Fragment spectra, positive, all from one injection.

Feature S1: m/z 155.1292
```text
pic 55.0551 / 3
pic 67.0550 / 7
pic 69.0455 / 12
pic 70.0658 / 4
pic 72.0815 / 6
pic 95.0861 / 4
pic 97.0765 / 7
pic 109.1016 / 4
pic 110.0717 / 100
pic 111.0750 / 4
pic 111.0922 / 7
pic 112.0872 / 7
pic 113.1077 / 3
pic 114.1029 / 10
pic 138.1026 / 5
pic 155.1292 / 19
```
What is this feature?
Ion formula C7H15N4+; adduct and structure open. (p = 1.00). Observed at 442 s.
Peaks:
67.0550 C5H7+ loss of C2H8N4
69.0455 C3H5N2+ loss of C4H10N2
70.0658 C4H8N+ loss of C3H7N3
72.0815 C4H10N+ loss of C3H5N3
97.0765 C5H9N2+ loss of C2H6N2
110.0717 C5H8N3+ loss of C2H7N
111.0922 C6H11N2+ loss of CH4N2
112.0872 C5H10N3+ loss of C2H5N
114.1029 C5H12N3+ loss of C2H3N
138.1026 C7H12N3+ loss of NH3
155.1292 precursor

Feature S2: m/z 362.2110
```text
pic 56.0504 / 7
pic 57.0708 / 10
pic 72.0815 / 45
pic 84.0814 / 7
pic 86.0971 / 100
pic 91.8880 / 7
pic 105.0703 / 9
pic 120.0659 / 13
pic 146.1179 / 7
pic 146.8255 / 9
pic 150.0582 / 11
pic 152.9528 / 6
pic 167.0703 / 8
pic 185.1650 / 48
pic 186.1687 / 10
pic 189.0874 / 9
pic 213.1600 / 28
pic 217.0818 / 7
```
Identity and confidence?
Ion C16H32N3O4S+, likely [M+H]+ of C16H31N3O4S; structure open. (p = 0.95). Observed at 142 s.
Peaks:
56.0504 C3H6N+
57.0708 C4H9+
72.0815 C4H10N+
84.0814 C5H10N+
86.0971 C5H12N+
105.0703 C8H9+
120.0659 C4H10NO3+
146.1179 C7H16NO2+
150.0582 C5H12NO2S+
167.0703 C9H11O3+
185.1650 C10H21N2O+
189.0874 C7H13N2O4+
213.1600 C11H21N2O2+
Structure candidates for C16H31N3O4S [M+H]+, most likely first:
0.19 Ile-Val-Met, CCC(C)C(N)C(=O)NC(C(=O)NC(CCSC)C(=O)O)C(C)C
0.05 Leu-Val-Met, CSCCC(NC(=O)C(NC(=O)C(N)CC(C)C)C(C)C)C(=O)O
0.04 Val-Ile-Met, CCC(C)C(NC(=O)C(N)C(C)C)C(=O)NC(CCSC)C(=O)O
0.72 other

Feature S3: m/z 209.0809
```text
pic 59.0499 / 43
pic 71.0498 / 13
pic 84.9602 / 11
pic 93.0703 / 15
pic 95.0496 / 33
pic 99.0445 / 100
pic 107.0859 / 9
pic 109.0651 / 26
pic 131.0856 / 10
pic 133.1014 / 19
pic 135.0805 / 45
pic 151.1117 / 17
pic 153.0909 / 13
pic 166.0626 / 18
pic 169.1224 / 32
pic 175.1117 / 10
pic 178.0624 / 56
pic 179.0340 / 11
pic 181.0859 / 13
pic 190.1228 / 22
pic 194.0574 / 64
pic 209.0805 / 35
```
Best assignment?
Ion formula C11H13O4+; adduct and structure open. (p = 0.99). Observed at 133 s.
Peaks:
59.0499 C3H7O+
71.0498 C4H7O+
93.0703 C7H9+
95.0496 C6H7O+
99.0445 C5H7O2+
107.0859 C8H11+
109.0651 C7H9O+
131.0856 C10H11+ loss of CH2O4
135.0805 C9H11O+ loss of C2H2O3
153.0909 C9H13O2+ loss of C2O2
166.0626 C9H10O3+•
178.0624 C10H10O3+•
179.0340 C9H7O4+ loss of C2H6
181.0859 C10H13O3+ loss of CO
194.0574 C10H10O4+•
209.0805 precursor

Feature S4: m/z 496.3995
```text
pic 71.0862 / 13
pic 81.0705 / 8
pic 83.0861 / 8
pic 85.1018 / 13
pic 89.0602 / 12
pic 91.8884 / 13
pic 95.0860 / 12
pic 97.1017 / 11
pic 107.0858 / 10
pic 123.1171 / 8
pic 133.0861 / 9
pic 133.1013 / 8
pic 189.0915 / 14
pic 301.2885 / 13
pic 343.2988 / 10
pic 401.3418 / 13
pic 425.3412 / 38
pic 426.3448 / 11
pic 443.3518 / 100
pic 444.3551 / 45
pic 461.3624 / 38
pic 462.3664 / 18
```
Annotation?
Ion C29H54NO5+, likely [M+NH4]+ of C29H50O5; structure open. (p = 0.97). Observed at 405 s.
Peaks:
71.0862 C5H11+
81.0705 C6H9+
83.0861 C6H11+
85.1018 C6H13+
95.0860 C7H11+
97.1017 C7H13+
107.0858 C8H11+
123.1171 C9H15+
133.1013 C10H13+
189.0915 C12H13O2+
401.3418 C27H45O2+ loss of C2H9NO3
425.3412 C29H45O2+ loss of H9NO3
443.3518 C29H47O3+ loss of 2 H2O + NH3
461.3624 C29H49O4+ loss of H2O + NH3

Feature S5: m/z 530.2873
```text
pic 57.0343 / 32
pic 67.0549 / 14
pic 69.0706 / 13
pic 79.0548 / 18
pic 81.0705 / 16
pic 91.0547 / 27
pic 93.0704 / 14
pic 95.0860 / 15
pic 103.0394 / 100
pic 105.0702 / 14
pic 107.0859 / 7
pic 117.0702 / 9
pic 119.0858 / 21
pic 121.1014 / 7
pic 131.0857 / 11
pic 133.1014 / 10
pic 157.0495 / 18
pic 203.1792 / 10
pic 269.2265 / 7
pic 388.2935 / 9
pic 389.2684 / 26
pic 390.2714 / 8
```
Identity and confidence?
Ion formula C26H45NO8P+; adduct and structure open. (p = 0.92). Observed at 317 s.
Peaks:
57.0343 C3H5O+
67.0549 C5H7+
69.0706 C5H9+
79.0548 C6H7+
81.0705 C6H9+
91.0547 C7H7+
93.0704 C7H9+
95.0860 C7H11+
103.0394 C4H7O3+
105.0702 C8H9+
107.0859 C8H11+
117.0702 C9H9+
119.0858 C9H11+
121.1014 C9H13+
131.0857 C10H11+
133.1014 C10H13+
157.0495 C7H9O4+
203.1792 C15H23+
269.2265 C20H29+
389.2684 C24H37O4+

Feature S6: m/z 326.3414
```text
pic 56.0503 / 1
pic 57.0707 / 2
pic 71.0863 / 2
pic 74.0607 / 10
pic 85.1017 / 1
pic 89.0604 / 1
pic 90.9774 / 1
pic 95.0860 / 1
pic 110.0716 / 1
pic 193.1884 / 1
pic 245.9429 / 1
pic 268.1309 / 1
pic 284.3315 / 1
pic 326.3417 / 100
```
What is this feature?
Ion C21H44NO+, likely [M+H]+ of C21H43NO; structure open. (p = 0.94). Observed at 475 s.
Peaks:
56.0503 C3H6N+
57.0707 C4H9+
71.0863 C5H11+
74.0607 C3H8NO+
85.1017 C6H13+
95.0860 C7H11+
284.3315 C19H42N+ loss of C2H2O
326.3417 precursor
Structure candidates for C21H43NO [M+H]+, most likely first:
0.48 N-methyl-N-octadecylacetamide, CCCCCCCCCCCCCCCCCCN(C)C(C)=O
0.52 other

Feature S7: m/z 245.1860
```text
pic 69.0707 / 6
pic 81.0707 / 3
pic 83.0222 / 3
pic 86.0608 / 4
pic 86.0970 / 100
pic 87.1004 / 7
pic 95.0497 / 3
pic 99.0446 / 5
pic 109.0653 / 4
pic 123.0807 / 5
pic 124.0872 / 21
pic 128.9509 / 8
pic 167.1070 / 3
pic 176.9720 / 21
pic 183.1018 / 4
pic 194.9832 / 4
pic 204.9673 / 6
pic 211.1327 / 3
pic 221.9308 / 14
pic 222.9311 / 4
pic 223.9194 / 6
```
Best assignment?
Ion C12H25N2O3+, likely [M+H]+ of C12H24N2O3; structure open. (p = 0.96). Observed at 132 s.
Peaks:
69.0707 C5H9+
86.0608 C4H8NO+
86.0970 C5H12N+
99.0446 C5H7O2+
109.0653 C7H9O+
123.0807 C8H11O+
Structure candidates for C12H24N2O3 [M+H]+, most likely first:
0.07 Leucylleucine, CC(C)CC(N)C(=O)NC(CC(C)C)C(=O)O
0.05 H-Leu-Ile-OH, CCC(C)C(NC(=O)C(N)CC(C)C)C(=O)O
0.88 other

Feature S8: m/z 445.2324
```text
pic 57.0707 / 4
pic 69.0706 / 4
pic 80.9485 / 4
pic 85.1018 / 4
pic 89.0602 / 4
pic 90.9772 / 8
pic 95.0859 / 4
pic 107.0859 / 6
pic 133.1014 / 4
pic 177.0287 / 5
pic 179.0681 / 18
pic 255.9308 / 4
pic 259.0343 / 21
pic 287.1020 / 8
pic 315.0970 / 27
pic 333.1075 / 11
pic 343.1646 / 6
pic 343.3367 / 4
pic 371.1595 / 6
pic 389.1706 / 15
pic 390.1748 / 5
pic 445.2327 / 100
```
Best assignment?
Ion C20H39NaO7P+, likely [M+Na]+ of C20H39O7P; structure open. (p = 0.92). Observed at 370 s.
Peaks:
57.0707 C4H9+
69.0706 C5H9+
85.1018 C6H13+
89.0602 C4H9O2+
95.0859 C7H11+
107.0859 C8H11+
133.1014 C10H13+
177.0287 C4H11NaO4P+
179.0681 C8H12NaO3+
259.0343 C8H13NaO6P+
287.1020 C11H21NaO5P+
315.0970 C12H21NaO6P+
333.1075 C12H23NaO7P+
343.1646 C15H29NaO5P+
371.1595 C16H29NaO6P+ loss of C4H10O
389.1706 C16H31NaO7P+ loss of C4H8
445.2327 precursor
Structure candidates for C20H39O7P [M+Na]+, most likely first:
0.54 dibutyl 2-dibutoxyphosphorylbutanedioate, CCCCOC(=O)CC(C(=O)OCCCC)P(=O)(OCCCC)OCCCC
0.06 CC(C)COC(=O)CC(C(=O)OCC(C)C)P(=O)(OCC(C)C)OCC(C)C (in silico)
0.40 other

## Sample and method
Organism or sample type: Homo sapiens
Acquired on: Q Exactive
Study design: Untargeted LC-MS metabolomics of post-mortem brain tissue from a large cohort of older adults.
Material: brain tissue
Title: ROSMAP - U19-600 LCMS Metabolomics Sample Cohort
Tags: brain
